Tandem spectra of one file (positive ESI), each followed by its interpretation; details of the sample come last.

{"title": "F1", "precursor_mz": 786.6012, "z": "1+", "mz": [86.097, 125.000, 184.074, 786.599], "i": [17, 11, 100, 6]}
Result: PC 36:2, C44H84NO8P, [M+H]+; phosphatidylcholine by its class-specific fragments. It comes off at 16.5 min.
Peak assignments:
  86.097 C5H12N+
  125.000 C2H6O4P+
  786.599 C44H85NO8P+ (precursor)

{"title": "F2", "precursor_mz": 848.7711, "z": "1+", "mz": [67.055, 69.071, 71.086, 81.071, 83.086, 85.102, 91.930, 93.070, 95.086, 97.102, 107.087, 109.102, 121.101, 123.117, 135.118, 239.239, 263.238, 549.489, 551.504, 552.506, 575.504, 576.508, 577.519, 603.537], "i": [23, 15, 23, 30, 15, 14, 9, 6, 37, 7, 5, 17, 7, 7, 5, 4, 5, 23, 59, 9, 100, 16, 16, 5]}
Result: [M+NH4]+ of TG 50:2, C53H98O6 (rule-based lipid annotation). Only the total of carbons and double bonds is known. It comes off at 16.5 min.
Peak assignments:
  67.055 C5H7+
  69.071 C5H9+
  71.086 C5H11+
  81.071 C6H9+
  83.086 C6H11+
  85.102 C6H13+
  93.070 C7H9+
  95.086 C7H11+
  97.102 C7H13+
  107.087 C8H11+
  109.102 C8H13+
  121.101 C9H13+
  123.117 C9H15+
  135.118 C10H15+
  239.239 C16H31O+
  263.238 C18H31O+
  549.489 C35H65O4+
  551.504 C35H67O4+
  575.504 C37H67O4+
  577.519 C37H69O4+
  603.537 C39H71O4+

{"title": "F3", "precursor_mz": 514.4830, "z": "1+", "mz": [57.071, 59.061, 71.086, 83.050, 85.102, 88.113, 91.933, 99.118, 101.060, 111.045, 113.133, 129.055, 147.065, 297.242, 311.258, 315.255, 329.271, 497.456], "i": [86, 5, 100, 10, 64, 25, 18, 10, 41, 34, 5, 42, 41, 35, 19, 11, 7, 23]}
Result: Composition C31H64NO4+; not identified further. It comes off at 16.5 min.
Peak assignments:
  57.071 C4H9+
  71.086 C5H11+
  83.050 C5H7O+
  85.102 C6H13+
  99.118 C7H15+
  101.060 C5H9O2+
  111.045 C6H7O2+
  113.133 C8H17+
  129.055 C6H9O3+
  147.065 C6H11O4+
  315.255 C18H35O4+
  329.271 C19H37O4+
  497.456 C31H61O4+

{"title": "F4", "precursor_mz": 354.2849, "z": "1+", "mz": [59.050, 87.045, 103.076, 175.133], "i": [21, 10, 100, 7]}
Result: Likely formula C17H36O6 ([M+NH4]+, ion C17H40NO6+). It comes off at 16.6 min.
Peak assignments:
  59.050 C3H7O+
  87.045 C4H7O2+
  103.076 C5H11O2+
  175.133 C9H19O3+
Chance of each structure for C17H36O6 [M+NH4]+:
  CCCCOCCOCCOCOCCOCCOCCCC: 0.42
  other: 0.58

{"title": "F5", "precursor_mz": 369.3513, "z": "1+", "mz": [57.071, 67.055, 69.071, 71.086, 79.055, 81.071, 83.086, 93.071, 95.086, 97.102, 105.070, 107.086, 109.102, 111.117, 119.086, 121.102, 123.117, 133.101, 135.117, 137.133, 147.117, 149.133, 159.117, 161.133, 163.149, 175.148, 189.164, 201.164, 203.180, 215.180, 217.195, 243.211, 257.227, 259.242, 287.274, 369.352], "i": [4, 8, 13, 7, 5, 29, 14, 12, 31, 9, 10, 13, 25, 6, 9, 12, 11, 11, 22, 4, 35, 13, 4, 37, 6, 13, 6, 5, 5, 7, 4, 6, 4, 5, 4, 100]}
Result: Composition C27H45+; not identified further. It comes off at 16.5 min.
Peak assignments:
  57.071 C4H9+
  67.055 C5H7+
  69.071 C5H9+
  71.086 C5H11+
  79.055 C6H7+
  81.071 C6H9+
  83.086 C6H11+
  93.071 C7H9+
  95.086 C7H11+
  97.102 C7H13+
  105.070 C8H9+
  107.086 C8H11+
  109.102 C8H13+
  111.117 C8H15+
  119.086 C9H11+
  121.102 C9H13+
  123.117 C9H15+
  133.101 C10H13+
  135.117 C10H15+
  137.133 C10H17+
  147.117 C11H15+
  149.133 C11H17+
  159.117 C12H15+
  161.133 C12H17+
  163.149 C12H19+
  175.148 C13H19+
  189.164 C14H21+
  201.164 C15H21+
  203.180 C15H23+
  215.180 C16H23+
  217.195 C16H25+
  243.211 C18H27+
  257.227 C19H29+
  259.242 C19H31+
  287.274 C21H35+
  369.352 C27H45+ (precursor)

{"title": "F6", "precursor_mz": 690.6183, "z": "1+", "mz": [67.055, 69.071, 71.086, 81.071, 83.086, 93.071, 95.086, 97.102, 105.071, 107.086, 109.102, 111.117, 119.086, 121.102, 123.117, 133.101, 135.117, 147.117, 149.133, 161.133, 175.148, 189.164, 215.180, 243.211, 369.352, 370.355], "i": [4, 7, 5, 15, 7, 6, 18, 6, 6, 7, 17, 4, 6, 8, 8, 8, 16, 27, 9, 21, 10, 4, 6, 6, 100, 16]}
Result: Level 3: CE 20:4 | C47H76O2 | [M+NH4]+. It comes off at 16.6 min.
Peak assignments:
  67.055 C5H7+
  69.071 C5H9+
  71.086 C5H11+
  81.071 C6H9+
  83.086 C6H11+
  93.071 C7H9+
  95.086 C7H11+
  97.102 C7H13+
  105.071 C8H9+
  107.086 C8H11+
  109.102 C8H13+
  111.117 C8H15+
  119.086 C9H11+
  121.102 C9H13+
  123.117 C9H15+
  133.101 C10H13+
  135.117 C10H15+
  147.117 C11H15+
  149.133 C11H17+
  161.133 C12H17+
  175.148 C13H19+
  189.164 C14H21+
  215.180 C16H23+
  243.211 C18H27+
  369.352 C27H45+

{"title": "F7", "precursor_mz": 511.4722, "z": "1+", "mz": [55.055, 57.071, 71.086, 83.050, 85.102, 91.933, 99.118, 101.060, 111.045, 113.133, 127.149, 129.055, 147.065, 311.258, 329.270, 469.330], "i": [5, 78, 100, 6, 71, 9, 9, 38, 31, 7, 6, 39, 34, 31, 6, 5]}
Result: Composition C32H63O4+; not identified further. It comes off at 16.6 min.
Peak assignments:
  55.055 C4H7+
  57.071 C4H9+
  71.086 C5H11+
  83.050 C5H7O+
  85.102 C6H13+
  99.118 C7H15+
  101.060 C5H9O2+
  111.045 C6H7O2+
  113.133 C8H17+
  127.149 C9H19+
  129.055 C6H9O3+
  147.065 C6H11O4+
  311.258 C19H35O3+
  329.270 C19H37O4+

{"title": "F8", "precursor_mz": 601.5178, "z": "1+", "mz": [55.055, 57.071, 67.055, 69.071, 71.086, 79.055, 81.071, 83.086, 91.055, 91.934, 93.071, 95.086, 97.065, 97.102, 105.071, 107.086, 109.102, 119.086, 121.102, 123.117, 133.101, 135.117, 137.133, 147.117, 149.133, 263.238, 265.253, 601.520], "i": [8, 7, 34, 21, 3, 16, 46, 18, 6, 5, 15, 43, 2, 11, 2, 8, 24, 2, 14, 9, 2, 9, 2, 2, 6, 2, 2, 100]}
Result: Likely formula C39H70O5 ([M+H-H2O]+, ion C39H69O4+). It comes off at 16.5 min.
Peak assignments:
  55.055 C4H7+
  57.071 C4H9+
  67.055 C5H7+
  69.071 C5H9+
  71.086 C5H11+
  79.055 C6H7+
  81.071 C6H9+
  83.086 C6H11+
  91.055 C7H7+
  93.071 C7H9+
  95.086 C7H11+
  97.065 C6H9O+
  97.102 C7H13+
  105.071 C8H9+
  107.086 C8H11+
  109.102 C8H13+
  119.086 C9H11+
  121.102 C9H13+
  123.117 C9H15+
  133.101 C10H13+
  135.117 C10H15+
  137.133 C10H17+
  147.117 C11H15+
  149.133 C11H17+
  263.238 C18H31O+
  265.253 C18H33O+
  601.520 C39H69O4+ (precursor)

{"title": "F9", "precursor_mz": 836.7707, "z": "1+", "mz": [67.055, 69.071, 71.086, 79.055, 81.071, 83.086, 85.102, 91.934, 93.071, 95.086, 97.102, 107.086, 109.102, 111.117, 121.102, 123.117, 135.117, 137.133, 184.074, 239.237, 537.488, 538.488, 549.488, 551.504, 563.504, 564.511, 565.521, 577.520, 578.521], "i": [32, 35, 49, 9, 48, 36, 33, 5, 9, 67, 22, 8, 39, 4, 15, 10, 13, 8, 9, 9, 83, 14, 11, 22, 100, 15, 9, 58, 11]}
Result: Lipid: TG 49:1 (C52H98O6, [M+NH4]+). It comes off at 16.6 min.
Peak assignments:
  67.055 C5H7+
  69.071 C5H9+
  71.086 C5H11+
  79.055 C6H7+
  81.071 C6H9+
  83.086 C6H11+
  85.102 C6H13+
  93.071 C7H9+
  95.086 C7H11+
  97.102 C7H13+
  107.086 C8H11+
  109.102 C8H13+
  111.117 C8H15+
  121.102 C9H13+
  123.117 C9H15+
  135.117 C10H15+
  137.133 C10H17+
  239.237 C16H31O+
  537.488 C34H65O4+
  538.488 C33H64NO4+
  549.488 C35H65O4+
  551.504 C35H67O4+
  563.504 C36H67O4+
  565.521 C36H69O4+
  577.520 C37H69O4+

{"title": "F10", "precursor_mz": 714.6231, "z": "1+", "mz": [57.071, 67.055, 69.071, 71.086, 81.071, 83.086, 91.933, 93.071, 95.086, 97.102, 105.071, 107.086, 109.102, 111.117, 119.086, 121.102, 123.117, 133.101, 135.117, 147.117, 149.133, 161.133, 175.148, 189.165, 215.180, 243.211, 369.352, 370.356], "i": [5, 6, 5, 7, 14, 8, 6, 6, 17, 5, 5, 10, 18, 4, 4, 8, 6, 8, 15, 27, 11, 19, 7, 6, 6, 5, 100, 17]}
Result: Level 3: C49H76O2 | [M+NH4]+ | CE 22:6 or isomer. The chain is known only by its carbons and double bonds. It comes off at 16.4 min.
Peak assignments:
  81.071 C6H9+
  83.086 C6H11+
  93.071 C7H9+
  95.086 C7H11+
  97.102 C7H13+
  105.071 C8H9+
  107.086 C8H11+
  109.102 C8H13+
  111.117 C8H15+
  119.086 C9H11+
  121.102 C9H13+
  123.117 C9H15+
  133.101 C10H13+
  135.117 C10H15+
  147.117 C11H15+
  149.133 C11H17+
  161.133 C12H17+
  175.148 C13H19+
  189.165 C14H21+
  215.180 C16H23+
  243.211 C18H27+
  369.352 C27H45+

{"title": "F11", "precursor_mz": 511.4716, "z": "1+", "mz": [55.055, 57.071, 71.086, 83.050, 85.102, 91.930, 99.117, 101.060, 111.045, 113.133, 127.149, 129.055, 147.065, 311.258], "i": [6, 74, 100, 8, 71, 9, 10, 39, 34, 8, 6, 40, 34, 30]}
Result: Composition C32H63O4+; not identified further. It comes off at 16.4 min.
Peak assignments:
  55.055 C4H7+
  57.071 C4H9+
  71.086 C5H11+
  83.050 C5H7O+
  85.102 C6H13+
  99.117 C7H15+
  101.060 C5H9O2+
  111.045 C6H7O2+
  113.133 C8H17+
  127.149 C9H19+
  129.055 C6H9O3+
  147.065 C6H11O4+
  311.258 C19H35O3+

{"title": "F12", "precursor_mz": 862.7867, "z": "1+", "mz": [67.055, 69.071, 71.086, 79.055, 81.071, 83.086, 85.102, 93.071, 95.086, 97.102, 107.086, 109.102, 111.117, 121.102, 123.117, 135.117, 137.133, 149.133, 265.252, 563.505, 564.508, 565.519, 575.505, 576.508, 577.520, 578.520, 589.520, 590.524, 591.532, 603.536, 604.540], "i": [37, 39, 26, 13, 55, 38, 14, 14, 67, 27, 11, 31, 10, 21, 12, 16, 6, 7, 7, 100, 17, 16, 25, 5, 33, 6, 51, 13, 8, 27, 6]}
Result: triacylglycerol; TG 51:2; C54H100O6; [M+NH4]+. Only the total of carbons and double bonds is known. It comes off at 16.5 min.
Peak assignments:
  67.055 C5H7+
  69.071 C5H9+
  71.086 C5H11+
  79.055 C6H7+
  81.071 C6H9+
  83.086 C6H11+
  85.102 C6H13+
  93.071 C7H9+
  95.086 C7H11+
  97.102 C7H13+
  107.086 C8H11+
  109.102 C8H13+
  111.117 C8H15+
  121.102 C9H13+
  123.117 C9H15+
  135.117 C10H15+
  137.133 C10H17+
  149.133 C11H17+
  265.252 C18H33O+
  563.505 C36H67O4+
  565.519 C36H69O4+
  575.505 C37H67O4+
  577.520 C37H69O4+
  589.520 C38H69O4+
  603.536 C39H71O4+

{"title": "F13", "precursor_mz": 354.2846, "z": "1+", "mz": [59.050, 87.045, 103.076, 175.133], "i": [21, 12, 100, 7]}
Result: Likely formula C17H36O6 ([M+NH4]+, ion C17H40NO6+). It comes off at 16.4 min.
Peak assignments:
  59.050 C3H7O+
  87.045 C4H7O2+
  103.076 C5H11O2+
  175.133 C9H19O3+
Chance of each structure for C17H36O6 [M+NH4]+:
  CCCCOCCOCCOCOCCOCCOCCCC: 0.42
  other: 0.58

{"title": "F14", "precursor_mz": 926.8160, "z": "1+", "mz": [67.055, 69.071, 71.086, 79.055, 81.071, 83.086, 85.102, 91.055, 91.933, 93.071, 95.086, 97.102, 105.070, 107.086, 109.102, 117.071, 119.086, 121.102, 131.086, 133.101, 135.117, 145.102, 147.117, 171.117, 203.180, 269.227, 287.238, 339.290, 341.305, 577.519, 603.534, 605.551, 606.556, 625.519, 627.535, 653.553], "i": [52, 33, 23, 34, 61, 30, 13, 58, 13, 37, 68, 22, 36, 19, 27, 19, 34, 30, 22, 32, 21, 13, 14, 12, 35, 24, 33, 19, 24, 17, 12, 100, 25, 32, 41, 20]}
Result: [M+NH4]+ of TG 56:5, C59H104O6 (rule-based lipid annotation). It comes off at 16.6 min.
Peak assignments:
  67.055 C5H7+
  69.071 C5H9+
  71.086 C5H11+
  79.055 C6H7+
  81.071 C6H9+
  83.086 C6H11+
  85.102 C6H13+
  91.055 C7H7+
  93.071 C7H9+
  95.086 C7H11+
  97.102 C7H13+
  105.070 C8H9+
  107.086 C8H11+
  109.102 C8H13+
  117.071 C9H9+
  119.086 C9H11+
  121.102 C9H13+
  131.086 C10H11+
  133.101 C10H13+
  135.117 C10H15+
  145.102 C11H13+
  147.117 C11H15+
  171.117 C13H15+
  203.180 C15H23+
  269.227 C20H29+
  287.238 C20H31O+
  339.290 C21H39O3+
  341.305 C21H41O3+
  577.519 C37H69O4+
  603.534 C39H71O4+
  605.551 C39H73O4+
  625.519 C41H69O4+
  627.535 C41H71O4+
  653.553 C43H73O4+

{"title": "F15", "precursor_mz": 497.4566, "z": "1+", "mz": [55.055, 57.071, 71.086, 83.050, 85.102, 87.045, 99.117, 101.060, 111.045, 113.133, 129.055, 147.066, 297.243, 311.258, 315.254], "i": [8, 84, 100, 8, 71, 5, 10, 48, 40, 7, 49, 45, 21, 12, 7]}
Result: Composition C31H61O4+; not identified further. It comes off at 16.6 min.
Peak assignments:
  55.055 C4H7+
  57.071 C4H9+
  71.086 C5H11+
  83.050 C5H7O+
  85.102 C6H13+
  87.045 C4H7O2+
  99.117 C7H15+
  101.060 C5H9O2+
  111.045 C6H7O2+
  113.133 C8H17+
  129.055 C6H9O3+
  147.066 C6H11O4+
  297.243 C18H33O3+
  311.258 C19H35O3+
  315.254 C18H35O4+

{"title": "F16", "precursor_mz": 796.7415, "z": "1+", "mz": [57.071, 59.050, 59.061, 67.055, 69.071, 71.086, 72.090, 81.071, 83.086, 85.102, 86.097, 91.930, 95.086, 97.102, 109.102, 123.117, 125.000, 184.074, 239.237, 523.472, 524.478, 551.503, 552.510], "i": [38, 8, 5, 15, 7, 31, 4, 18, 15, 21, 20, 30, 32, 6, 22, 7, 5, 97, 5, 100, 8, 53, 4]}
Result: Formula only (level 4): ion C49H98NO6+; adduct uncertain. It comes off at 16.5 min.
Peak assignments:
  57.071 C4H9+
  59.050 C3H7O+
  67.055 C5H7+
  69.071 C5H9+
  71.086 C5H11+
  81.071 C6H9+
  83.086 C6H11+
  85.102 C6H13+
  86.097 C5H12N+
  95.086 C7H11+
  97.102 C7H13+
  109.102 C8H13+
  123.117 C9H15+
  239.237 C16H31O+
  523.472 C33H63O4+
  551.503 C35H67O4+

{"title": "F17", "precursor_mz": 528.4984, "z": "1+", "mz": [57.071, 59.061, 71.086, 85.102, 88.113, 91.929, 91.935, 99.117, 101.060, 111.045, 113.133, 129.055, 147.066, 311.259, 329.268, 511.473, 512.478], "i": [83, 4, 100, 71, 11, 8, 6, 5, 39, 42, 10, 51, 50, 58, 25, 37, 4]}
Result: Composition C32H66NO4+; not identified further. It comes off at 16.5 min.
Peak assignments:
  57.071 C4H9+
  71.086 C5H11+
  85.102 C6H13+
  99.117 C7H15+
  101.060 C5H9O2+
  111.045 C6H7O2+
  113.133 C8H17+
  129.055 C6H9O3+
  147.066 C6H11O4+
  329.268 C19H37O4+
  511.473 C32H63O4+

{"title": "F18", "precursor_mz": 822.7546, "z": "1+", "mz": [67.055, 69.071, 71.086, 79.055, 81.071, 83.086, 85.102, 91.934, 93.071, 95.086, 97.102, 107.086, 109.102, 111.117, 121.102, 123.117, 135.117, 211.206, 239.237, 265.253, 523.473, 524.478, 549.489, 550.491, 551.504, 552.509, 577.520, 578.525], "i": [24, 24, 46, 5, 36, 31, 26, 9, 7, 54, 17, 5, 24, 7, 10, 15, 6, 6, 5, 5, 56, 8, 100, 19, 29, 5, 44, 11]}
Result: Level 3: TG 48:1 | C51H96O6 | [M+NH4]+. Only the total of carbons and double bonds is known. It comes off at 16.5 min.
Peak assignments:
  67.055 C5H7+
  69.071 C5H9+
  71.086 C5H11+
  79.055 C6H7+
  81.071 C6H9+
  83.086 C6H11+
  85.102 C6H13+
  93.071 C7H9+
  95.086 C7H11+
  97.102 C7H13+
  107.086 C8H11+
  109.102 C8H13+
  111.117 C8H15+
  121.102 C9H13+
  123.117 C9H15+
  135.117 C10H15+
  211.206 C14H27O+
  239.237 C16H31O+
  265.253 C18H33O+
  523.473 C33H63O4+
  549.489 C35H65O4+
  551.504 C35H67O4+
  577.520 C37H69O4+

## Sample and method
Source: Homo sapiens
Instrument: Q-Exactive
Preparation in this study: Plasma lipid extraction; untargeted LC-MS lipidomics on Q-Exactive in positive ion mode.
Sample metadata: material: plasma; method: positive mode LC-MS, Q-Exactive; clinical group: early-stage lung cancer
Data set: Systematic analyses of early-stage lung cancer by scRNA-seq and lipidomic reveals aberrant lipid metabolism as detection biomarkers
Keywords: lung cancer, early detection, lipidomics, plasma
